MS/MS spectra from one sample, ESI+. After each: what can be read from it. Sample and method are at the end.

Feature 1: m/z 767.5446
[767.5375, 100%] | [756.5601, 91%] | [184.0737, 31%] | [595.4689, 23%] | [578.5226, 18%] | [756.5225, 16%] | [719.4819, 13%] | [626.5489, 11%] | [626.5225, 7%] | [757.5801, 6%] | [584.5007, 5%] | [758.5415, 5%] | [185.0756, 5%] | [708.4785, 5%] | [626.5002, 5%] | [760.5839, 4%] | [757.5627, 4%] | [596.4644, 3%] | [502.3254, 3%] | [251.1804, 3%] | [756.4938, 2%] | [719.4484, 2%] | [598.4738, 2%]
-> No confident match or formula. Retention 350 s.

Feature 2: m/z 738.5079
[738.5079, 100%] <C41H73NO8P+ (precursor)> | [597.4886, 92%] <C39H65O4+> | [184.0726, 13%] <C5H15NO4P+> | [703.5775, 11%] | [311.2591, 10%] <C19H35O3+> | [542.4867, 5%] | [666.4991, 2%] | [330.2799, 2%]
-> Ion formula C41H73NO8P+; adduct and structure open. Retention 355 s.

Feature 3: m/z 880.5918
[603.5327, 100%] <C39H71O4+> | [863.5635, 13%] <C45H84O13P+ (loss of NH3)> | [820.5173, 3%]
-> Fragments are those of a phosphatidylinositol. Mass fits PI 36:2, C45H83O13P, as [M+NH4]+. Retention 361 s.

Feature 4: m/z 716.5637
[716.5574, 100%] | [698.5548, 59%] <C40H76NO8+ (loss of H2O)> | [575.4948, 21%] | [536.5010, 20%] <C34H66NO3+> | [184.0736, 19%] <C9H12O4+•> | [518.4930, 18%] <C34H64NO2+> | [264.2708, 16%] <C18H34N+> | [506.4986, 4%] | [554.5086, 3%] | [520.5095, 3%] | [252.2659, 2%] | [536.5319, 2%] | [573.4690, 2%] | [125.0045, 2%] | [272.2520, 1%] | [575.5430, 1%]
-> Tentative: HexCer 34:1;O3 (C40H77NO9, [M+H]+). Retention 362 s.

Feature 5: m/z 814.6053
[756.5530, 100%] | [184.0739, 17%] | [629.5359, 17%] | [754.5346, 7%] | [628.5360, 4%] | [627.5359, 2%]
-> Unassigned. Retention 366 s.

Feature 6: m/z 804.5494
[804.5508, 100%] <C44H80NNaO8P+ (precursor)> | [621.4833, 14%] | [745.4775, 14%] <C41H71NaO8P+ (loss of C3H9N)> | [599.4999, 2%] | [184.0735, 2%] | [784.5827, 1%] | [782.5705, 1%] | [146.9819, 1%] <C2H5NaO4P+> | [783.5887, 1%] | [604.5494, 1%]
-> Ion C44H80NNaO8P+, likely [M+Na]+ of C44H80NO8P; structure open. Retention 368 s.

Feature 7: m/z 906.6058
[629.5487, 100%] <C41H73O4+> | [807.5701, 32%] | [889.5755, 13%] <C47H86O13P+ (loss of NH3)> | [806.5665, 6%] | [184.0731, 3%]
-> Ion formula C47H89NO13P+; adduct and structure open. Likely class: Glycerophospholipids. Retention 371 s.

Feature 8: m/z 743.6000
[743.6045, 100%] <C42H84N2O6P+ (precursor)> | [184.0739, 40%] <C5H15NO4P+> | [602.5132, 19%] | [600.5081, 5%] | [601.5124, 4%] | [725.5958, 2%] <C42H82N2O5P+ (loss of H2O)> | [314.2772, 1%] | [315.2791, 1%]
-> Level 3: SM 37:2;O2 | C42H83N2O6P | [M+H]+. Retention 387 s.

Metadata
Source: Homo sapiens
Sample: time: baseline before first ECT; clinical group: treatment-resistant depression; method: QTOF positive mode; treatment: electroconvulsive therapy; material: blood plasma
Study: Metabolomics Workbench ST000775 - GNPS - Michigan Biomarkers for Refractory Depression (Bluebird) metabolomics pilot study
